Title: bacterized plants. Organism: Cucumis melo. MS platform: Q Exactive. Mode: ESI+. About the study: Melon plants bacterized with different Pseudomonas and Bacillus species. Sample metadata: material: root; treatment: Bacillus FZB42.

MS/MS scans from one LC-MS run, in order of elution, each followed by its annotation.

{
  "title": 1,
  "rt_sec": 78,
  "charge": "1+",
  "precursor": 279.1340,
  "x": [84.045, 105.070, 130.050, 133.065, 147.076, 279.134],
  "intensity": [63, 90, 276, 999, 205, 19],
  "ann": ["C4H6NO+", "C8H9+", "C5H8NO3+", "C9H9O+", "C5H11N2O3+", "precursor"]
}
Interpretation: Ion C14H19N2O4+, likely [M+H]+ of C14H18N2O4; structure open. Likely class: Carboxylic acids and derivatives. (p = 0.97).
Structure candidates for C14H18N2O4 [M+H]+, most likely first: NC(=O)CCC(NCC=Cc1ccc(O)cc1)C(=O)O (in silico), p=0.08; NC(CCC(=O)NC1CCOc2ccccc21)C(=O)O (in silico), p=0.05; other, p=0.87

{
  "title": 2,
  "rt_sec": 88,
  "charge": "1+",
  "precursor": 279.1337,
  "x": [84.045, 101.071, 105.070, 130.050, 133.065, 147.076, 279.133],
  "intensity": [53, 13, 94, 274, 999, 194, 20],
  "ann": ["C4H6NO+", "", "C8H9+", "C5H8NO3+", "C9H9O+", "C5H11N2O3+", "precursor"]
}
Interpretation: Ion C14H19N2O4+, likely [M+H]+ of C14H18N2O4; structure open. Likely class: Carboxylic acids and derivatives. (p = 0.97).
Structure candidates for C14H18N2O4 [M+H]+, most likely first: NC(=O)CCC(NCC=Cc1ccc(O)cc1)C(=O)O (in silico), p=0.08; NC(CCC(=O)NC1CCOc2ccccc21)C(=O)O (in silico), p=0.05; other, p=0.87

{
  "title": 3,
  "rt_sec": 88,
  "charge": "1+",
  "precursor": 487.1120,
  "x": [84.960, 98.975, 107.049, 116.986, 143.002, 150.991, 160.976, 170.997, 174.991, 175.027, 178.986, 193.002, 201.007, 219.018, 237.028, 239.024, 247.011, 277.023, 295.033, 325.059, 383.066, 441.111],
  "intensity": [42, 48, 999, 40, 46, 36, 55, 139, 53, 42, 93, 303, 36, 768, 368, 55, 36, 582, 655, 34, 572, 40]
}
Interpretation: No confident match or formula.

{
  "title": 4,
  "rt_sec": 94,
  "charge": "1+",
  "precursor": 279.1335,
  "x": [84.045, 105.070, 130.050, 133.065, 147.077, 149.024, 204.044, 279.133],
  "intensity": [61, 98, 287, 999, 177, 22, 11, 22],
  "ann": ["C4H6NO+", "C8H9+", "C5H8NO3+", "C9H9O+", "C5H11N2O3+", "", "", "precursor"]
}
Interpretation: Ion C14H19N2O4+, likely [M+H]+ of C14H18N2O4; structure open. Likely class: Carboxylic acids and derivatives. (p = 0.97).
Structure candidates for C14H18N2O4 [M+H]+, most likely first: NC(=O)CCC(NCC=Cc1ccc(O)cc1)C(=O)O (in silico), p=0.08; NC(CCC(=O)NC1CCOc2ccccc21)C(=O)O (in silico), p=0.05; other, p=0.87

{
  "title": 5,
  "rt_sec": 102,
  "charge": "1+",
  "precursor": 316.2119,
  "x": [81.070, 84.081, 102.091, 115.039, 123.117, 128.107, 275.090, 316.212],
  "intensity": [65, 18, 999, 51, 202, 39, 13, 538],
  "ann": ["C6H9+", "", "C5H12NO+", "C5H7O3+", "C9H15+", "", "", "precursor"]
}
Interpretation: Ion C16H30NO5+, likely [M+H]+ of C16H29NO5; structure open. Likely class: Fatty Acyls. (p = 0.91).
Structure candidates for C16H29NO5 [M+H]+, most likely first: COC(=O)CCC(=O)OCCN1C(C)(C)CC(O)CC1(C)C, p=0.11; CC1(C)CC(OC(=O)CCCC(=O)O)CC(C)(C)N1CCO (in silico), p=0.03; COC(=O)CCC(=O)OC1CC(C)(C)N(CCO)C(C)(C)C1 (in silico), p=0.03; other, p=0.83

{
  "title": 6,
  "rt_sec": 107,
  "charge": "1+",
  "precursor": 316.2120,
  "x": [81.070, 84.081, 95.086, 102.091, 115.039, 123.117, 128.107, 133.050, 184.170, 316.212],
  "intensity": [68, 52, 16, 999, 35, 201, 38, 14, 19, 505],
  "ann": ["C6H9+", "C5H10N+", "", "C5H12NO+", "", "C9H15+", "", "", "", "precursor"]
}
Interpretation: Ion C16H30NO5+, likely [M+H]+ of C16H29NO5; structure open. Likely class: Fatty Acyls. (p = 0.91).
Structure candidates for C16H29NO5 [M+H]+, most likely first: COC(=O)CCC(=O)OCCN1C(C)(C)CC(O)CC1(C)C, p=0.11; CC1(C)CC(OC(=O)CCCC(=O)O)CC(C)(C)N1CCO (in silico), p=0.03; COC(=O)CCC(=O)OC1CC(C)(C)N(CCO)C(C)(C)C1 (in silico), p=0.03; other, p=0.83

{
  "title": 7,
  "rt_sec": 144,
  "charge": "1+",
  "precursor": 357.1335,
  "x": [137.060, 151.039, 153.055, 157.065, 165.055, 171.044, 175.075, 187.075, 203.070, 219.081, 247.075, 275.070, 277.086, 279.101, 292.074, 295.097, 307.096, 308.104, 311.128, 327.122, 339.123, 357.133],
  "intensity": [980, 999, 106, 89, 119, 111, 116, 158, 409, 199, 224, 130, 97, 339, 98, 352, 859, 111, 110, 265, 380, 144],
  "ann": ["C8H9O2+", "C8H7O3+", "C8H9O3+", "C11H9O+", "C9H9O3+", "C11H7O2+", "C11H11O2+", "C12H11O2+", "C12H11O3+", "C16H11O+", "C17H11O2+", "C18H11O3+", "C18H13O3+", "C18H15O3+", "", "C18H15O4+", "C19H15O4+", "C19H16O4+•", "C19H19O4+", "C19H19O5+", "C20H19O5+", "precursor"]
}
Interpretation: Composition C20H21O6+; not identified further. (p = 1.00)

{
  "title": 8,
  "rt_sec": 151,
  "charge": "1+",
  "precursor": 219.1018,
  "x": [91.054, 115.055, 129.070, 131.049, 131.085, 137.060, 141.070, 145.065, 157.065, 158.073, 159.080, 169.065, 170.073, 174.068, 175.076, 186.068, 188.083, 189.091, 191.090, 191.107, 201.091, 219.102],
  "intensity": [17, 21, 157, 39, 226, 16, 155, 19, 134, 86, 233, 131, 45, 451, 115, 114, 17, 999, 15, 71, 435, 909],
  "ann": ["", "", "C10H9+", "", "C10H11+", "", "C11H9+", "", "C11H9O+", "", "C11H11O+", "C12H9O+", "", "C11H10O2+•", "C11H11O2+", "C12H10O2+•", "", "C12H13O2+", "", "C12H15O2+", "C13H13O2+", "precursor"]
}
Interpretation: Composition C13H15O3+; not identified further. (p = 1.00)

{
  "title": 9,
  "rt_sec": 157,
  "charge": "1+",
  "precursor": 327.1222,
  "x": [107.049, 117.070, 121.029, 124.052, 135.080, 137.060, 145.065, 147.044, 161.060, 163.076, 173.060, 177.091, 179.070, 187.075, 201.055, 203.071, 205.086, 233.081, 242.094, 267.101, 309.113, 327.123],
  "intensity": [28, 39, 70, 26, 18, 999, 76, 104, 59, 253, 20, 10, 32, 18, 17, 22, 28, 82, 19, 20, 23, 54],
  "ann": ["", "", "C7H5O2+", "", "", "C8H9O2+", "C10H9O+", "C9H7O2+", "C10H9O2+", "C10H11O2+", "", "", "", "", "", "", "", "C13H13O4+", "", "", "", "precursor"]
}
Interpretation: Composition C19H19O5+; not identified further. (p = 1.00)

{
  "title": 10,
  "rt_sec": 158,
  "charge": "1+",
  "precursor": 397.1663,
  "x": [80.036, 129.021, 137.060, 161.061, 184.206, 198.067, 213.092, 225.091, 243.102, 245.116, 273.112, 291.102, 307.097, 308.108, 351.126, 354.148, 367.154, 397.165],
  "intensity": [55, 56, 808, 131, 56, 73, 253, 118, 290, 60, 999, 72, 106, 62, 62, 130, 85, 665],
  "ann": ["", "", "C8H9O2+", "C10H9O2+", "", "", "C14H13O2+", "C15H13O2+", "C15H15O3+", "", "C16H17O4+", "C19H15O3+", "C19H15O4+", "", "", "C21H22O5+•", "C22H23O5+", "precursor"]
}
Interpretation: Composition C23H25O6+; not identified further. (p = 0.98)

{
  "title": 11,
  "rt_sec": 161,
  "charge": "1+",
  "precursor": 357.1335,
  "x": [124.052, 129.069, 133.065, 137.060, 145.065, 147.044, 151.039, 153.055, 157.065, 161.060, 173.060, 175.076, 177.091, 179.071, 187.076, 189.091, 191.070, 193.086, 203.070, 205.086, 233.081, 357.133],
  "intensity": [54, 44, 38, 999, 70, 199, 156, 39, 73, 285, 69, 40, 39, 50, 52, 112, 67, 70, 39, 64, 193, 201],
  "ann": ["", "C10H9+", "", "C8H9O2+", "C10H9O+", "C9H7O2+", "C8H7O3+", "", "C11H9O+", "C10H9O2+", "C11H9O2+", "C11H11O2+", "", "C10H11O3+", "C12H11O2+", "C12H13O2+", "C11H11O3+", "C11H13O3+", "", "C12H13O3+", "C13H13O4+", "precursor"]
}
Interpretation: Composition C20H21O6+; not identified further. (p = 0.99)

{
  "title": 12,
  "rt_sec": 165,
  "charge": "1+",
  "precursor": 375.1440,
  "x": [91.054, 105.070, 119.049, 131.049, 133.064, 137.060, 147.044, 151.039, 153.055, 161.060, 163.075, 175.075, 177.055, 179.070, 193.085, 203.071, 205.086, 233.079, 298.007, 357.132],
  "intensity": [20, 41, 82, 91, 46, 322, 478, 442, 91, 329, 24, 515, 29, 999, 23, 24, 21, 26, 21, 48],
  "ann": ["", "C8H9+", "C8H7O+", "C9H7O+", "C9H9O+", "C8H9O2+", "C9H7O2+", "C8H7O3+", "C8H9O3+", "C10H9O2+", "", "C11H11O2+", "", "C10H11O3+", "", "", "", "", "", "C20H21O6+"]
}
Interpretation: Composition C20H23O7+; not identified further. (p = 1.00)

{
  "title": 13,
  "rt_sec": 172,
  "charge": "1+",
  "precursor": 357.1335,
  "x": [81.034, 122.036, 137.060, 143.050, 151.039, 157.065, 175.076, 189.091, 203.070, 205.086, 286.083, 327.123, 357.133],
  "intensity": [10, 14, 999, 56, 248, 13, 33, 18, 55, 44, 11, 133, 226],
  "ann": ["", "", "C8H9O2+", "C10H7O+", "C8H7O3+", "", "", "", "C12H11O3+", "C12H13O3+", "", "C19H19O5+", "precursor"]
}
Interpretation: Composition C20H21O6+; not identified further. (p = 1.00)

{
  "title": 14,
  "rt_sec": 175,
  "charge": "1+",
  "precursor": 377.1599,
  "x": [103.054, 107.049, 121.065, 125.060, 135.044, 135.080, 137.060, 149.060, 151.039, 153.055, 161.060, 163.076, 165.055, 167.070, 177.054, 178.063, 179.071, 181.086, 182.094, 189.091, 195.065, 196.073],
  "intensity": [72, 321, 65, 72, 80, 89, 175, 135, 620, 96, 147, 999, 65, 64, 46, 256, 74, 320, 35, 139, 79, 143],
  "ann": ["C8H7+", "C7H7O+", "C8H9O+", "C7H9O2+", "C8H7O2+", "C9H11O+", "C8H9O2+", "C9H9O2+", "C8H7O3+", "C8H9O3+", "C10H9O2+", "C10H11O2+", "C9H9O3+", "C9H11O3+", "", "C10H10O3+•", "C10H11O3+", "C10H13O3+", "", "C12H13O2+", "C10H11O4+", "C10H12O4+•"]
}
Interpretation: Composition C20H25O7+; not identified further. (p = 1.00)

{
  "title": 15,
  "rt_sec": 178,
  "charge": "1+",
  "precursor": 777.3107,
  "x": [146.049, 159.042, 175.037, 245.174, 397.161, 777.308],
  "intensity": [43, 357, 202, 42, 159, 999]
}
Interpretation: Not annotated.

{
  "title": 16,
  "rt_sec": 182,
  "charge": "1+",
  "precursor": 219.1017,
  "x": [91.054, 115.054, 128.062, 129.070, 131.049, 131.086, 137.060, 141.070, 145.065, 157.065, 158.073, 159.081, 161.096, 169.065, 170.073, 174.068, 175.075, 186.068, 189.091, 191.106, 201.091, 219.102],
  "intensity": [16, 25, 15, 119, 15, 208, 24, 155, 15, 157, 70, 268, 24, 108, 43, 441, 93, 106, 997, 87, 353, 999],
  "ann": ["", "", "", "C10H9+", "", "C10H11+", "", "C11H9+", "", "C11H9O+", "", "C11H11O+", "", "C12H9O+", "", "C11H10O2+•", "C11H11O2+", "C12H10O2+•", "C12H13O2+", "C12H15O2+", "C13H13O2+", "precursor"]
}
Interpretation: Composition C13H15O3+; not identified further. (p = 1.00)

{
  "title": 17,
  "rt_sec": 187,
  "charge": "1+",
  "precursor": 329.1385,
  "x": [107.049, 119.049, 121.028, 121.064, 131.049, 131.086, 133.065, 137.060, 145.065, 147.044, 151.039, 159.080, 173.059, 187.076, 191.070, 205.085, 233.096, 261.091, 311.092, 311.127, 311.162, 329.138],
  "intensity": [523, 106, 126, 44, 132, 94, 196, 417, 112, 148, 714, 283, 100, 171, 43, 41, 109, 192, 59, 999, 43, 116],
  "ann": ["C7H7O+", "C8H7O+", "C7H5O2+", "C8H9O+", "C9H7O+", "C10H11+", "C9H9O+", "C8H9O2+", "C10H9O+", "C9H7O2+", "C8H7O3+", "C11H11O+", "C11H9O2+", "C12H11O2+", "C11H11O3+", "C12H13O3+", "C17H13O+", "C18H13O2+", "", "C19H19O4+", "", "precursor"]
}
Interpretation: Composition C19H21O5+; not identified further. (p = 0.99)

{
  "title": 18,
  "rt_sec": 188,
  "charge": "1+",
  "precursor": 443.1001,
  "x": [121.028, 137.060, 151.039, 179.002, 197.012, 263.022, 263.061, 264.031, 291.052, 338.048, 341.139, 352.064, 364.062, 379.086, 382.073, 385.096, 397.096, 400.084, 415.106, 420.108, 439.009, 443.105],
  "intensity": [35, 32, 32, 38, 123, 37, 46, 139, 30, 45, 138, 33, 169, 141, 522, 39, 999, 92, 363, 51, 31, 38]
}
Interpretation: No annotation.

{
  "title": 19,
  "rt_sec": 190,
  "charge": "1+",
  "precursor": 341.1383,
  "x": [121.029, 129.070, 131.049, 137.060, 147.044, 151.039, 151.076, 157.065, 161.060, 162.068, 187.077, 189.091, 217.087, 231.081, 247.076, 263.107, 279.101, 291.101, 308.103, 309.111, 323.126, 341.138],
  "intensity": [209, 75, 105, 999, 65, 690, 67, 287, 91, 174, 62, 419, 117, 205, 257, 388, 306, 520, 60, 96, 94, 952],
  "ann": ["C7H5O2+", "C10H9+", "C9H7O+", "C8H9O2+", "C9H7O2+", "C8H7O3+", "C9H11O2+", "C11H9O+", "C10H9O2+", "C10H10O2+•", "C12H11O2+", "C12H13O2+", "C13H13O3+", "C17H11O+", "C17H11O2+", "C18H15O2+", "C18H15O3+", "C19H15O3+", "", "C19H17O4+", "", "precursor"]
}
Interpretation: Composition C20H21O5+; not identified further. (p = 1.00)

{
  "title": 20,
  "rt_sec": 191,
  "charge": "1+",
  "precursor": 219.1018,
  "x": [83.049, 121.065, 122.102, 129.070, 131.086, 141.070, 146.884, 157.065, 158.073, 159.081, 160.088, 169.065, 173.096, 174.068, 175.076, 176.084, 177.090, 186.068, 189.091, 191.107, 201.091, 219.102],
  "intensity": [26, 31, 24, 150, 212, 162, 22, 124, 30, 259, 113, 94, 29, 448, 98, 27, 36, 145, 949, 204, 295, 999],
  "ann": ["", "", "", "C10H9+", "C10H11+", "C11H9+", "", "C11H9O+", "", "C11H11O+", "C11H12O+•", "C12H9O+", "", "C11H10O2+•", "C11H11O2+", "", "", "C12H10O2+•", "C12H13O2+", "C12H15O2+", "C13H13O2+", "precursor"]
}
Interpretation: Composition C13H15O3+; not identified further. (p = 1.00)

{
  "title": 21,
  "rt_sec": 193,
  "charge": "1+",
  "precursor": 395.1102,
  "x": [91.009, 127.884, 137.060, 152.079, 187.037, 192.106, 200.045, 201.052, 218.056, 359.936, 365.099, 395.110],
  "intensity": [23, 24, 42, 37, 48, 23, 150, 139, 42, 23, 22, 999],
  "ann": ["", "", "C8H9O2+", "", "C9H8NaO3+", "", "C10H9NaO3+•", "C10H10NaO3+", "C10H11NaO4+•", "", "C19H18NaO6+", "precursor"]
}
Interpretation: Ion C20H20NaO7+, likely [M+Na]+ of C20H20O7; structure open. (p = 0.90)

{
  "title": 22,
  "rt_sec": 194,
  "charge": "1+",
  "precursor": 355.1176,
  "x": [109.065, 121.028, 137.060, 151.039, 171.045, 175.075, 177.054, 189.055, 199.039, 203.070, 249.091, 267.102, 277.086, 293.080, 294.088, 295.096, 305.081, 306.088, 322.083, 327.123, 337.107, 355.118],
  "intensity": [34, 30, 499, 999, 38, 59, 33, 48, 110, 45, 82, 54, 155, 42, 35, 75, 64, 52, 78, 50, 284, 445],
  "ann": ["", "", "C8H9O2+", "C8H7O3+", "", "C11H11O2+", "", "C11H9O3+", "C12H7O3+", "C12H11O3+", "C17H13O2+", "C17H15O3+", "C18H13O3+", "", "", "C18H15O4+", "C19H13O4+", "", "", "C19H19O5+", "C20H17O5+", "precursor"]
}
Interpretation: Composition C20H19O6+; not identified further. (p = 1.00).
Structure candidates, most likely first: COc1cc(C2Oc3c(OC)cc(C=CC=O)cc3C2C=O)ccc1O as [M+H]+, p=0.19; COc1cc(C=C(C=O)C(C=O)=Cc2ccc(O)c(OC)c2)ccc1O as [M+H]+, p=0.08; COc1cc(C2OC(=O)C3C(c4ccc(O)c(OC)c4)OCC23)ccc1O as [M+H-H2O]+, p=0.04; COc1cc(C(=O)C2COCC2C(=O)c2ccc(O)c(OC)c2)ccc1O as [M+H-H2O]+, p=0.03; Preussidone, COc1cc(C2=CC(=O)C(C)(c3ccc(O)c(OC)c3)C2=O)ccc1O as [M+H]+, p=0.03; other, p=0.63

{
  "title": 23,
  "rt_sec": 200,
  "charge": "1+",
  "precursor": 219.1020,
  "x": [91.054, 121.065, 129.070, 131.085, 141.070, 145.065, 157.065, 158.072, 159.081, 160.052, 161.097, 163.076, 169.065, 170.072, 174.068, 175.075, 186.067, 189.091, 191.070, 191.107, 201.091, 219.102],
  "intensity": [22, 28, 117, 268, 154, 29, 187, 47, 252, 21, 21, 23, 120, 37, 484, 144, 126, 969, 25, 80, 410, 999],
  "ann": ["", "", "C10H9+", "C10H11+", "C11H9+", "", "C11H9O+", "", "C11H11O+", "", "", "", "C12H9O+", "", "C11H10O2+•", "C11H11O2+", "C12H10O2+•", "C12H13O2+", "", "C12H15O2+", "C13H13O2+", "precursor"]
}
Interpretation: Composition C13H15O3+; not identified further. (p = 1.00)

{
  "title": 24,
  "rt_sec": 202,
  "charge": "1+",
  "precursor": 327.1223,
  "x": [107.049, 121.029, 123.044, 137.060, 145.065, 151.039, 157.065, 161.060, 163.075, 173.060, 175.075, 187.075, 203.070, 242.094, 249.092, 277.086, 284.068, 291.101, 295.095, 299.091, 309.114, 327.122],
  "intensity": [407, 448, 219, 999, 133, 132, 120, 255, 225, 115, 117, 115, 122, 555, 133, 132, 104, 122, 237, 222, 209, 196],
  "ann": ["C7H7O+", "C7H5O2+", "C7H7O2+", "C8H9O2+", "C10H9O+", "C8H7O3+", "C11H9O+", "C10H9O2+", "C10H11O2+", "C11H9O2+", "C11H11O2+", "C12H11O2+", "C12H11O3+", "C15H14O3+•", "C17H13O2+", "C18H13O3+", "C16H12O5+•", "C19H15O3+", "", "C17H15O5+", "C19H17O4+", "precursor"]
}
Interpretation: Composition C19H19O5+; not identified further. (p = 1.00)

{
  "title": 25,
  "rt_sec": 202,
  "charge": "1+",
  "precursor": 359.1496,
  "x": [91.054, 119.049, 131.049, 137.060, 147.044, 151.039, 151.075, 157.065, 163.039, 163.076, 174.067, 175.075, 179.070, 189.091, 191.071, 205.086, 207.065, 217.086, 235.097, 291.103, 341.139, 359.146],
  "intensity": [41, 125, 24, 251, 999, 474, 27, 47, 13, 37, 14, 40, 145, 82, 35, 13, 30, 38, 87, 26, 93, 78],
  "ann": ["C7H7+", "C8H7O+", "", "C8H9O2+", "C9H7O2+", "C8H7O3+", "", "C11H9O+", "", "", "", "", "C10H11O3+", "C12H13O2+", "", "", "", "", "C13H15O4+", "", "C20H21O5+", "precursor"]
}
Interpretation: Ion C20H23O6+, likely [M+H]+ of C20H22O6; structure open. (p = 0.89).
Structure candidates for C20H22O6 [M+H]+, most likely first: COc1cc(C(=O)C2COC(c3ccc(O)c(OC)c3)C2C)ccc1O, p=0.04; COc1cc(CC2COCC2C(=O)c2ccc(O)c(OC)c2)ccc1O, p=0.04; pinoresinol, COc1cc(C2OCC3C(c4ccc(O)c(OC)c4)OCC23)ccc1O, p=0.03; other, p=0.89
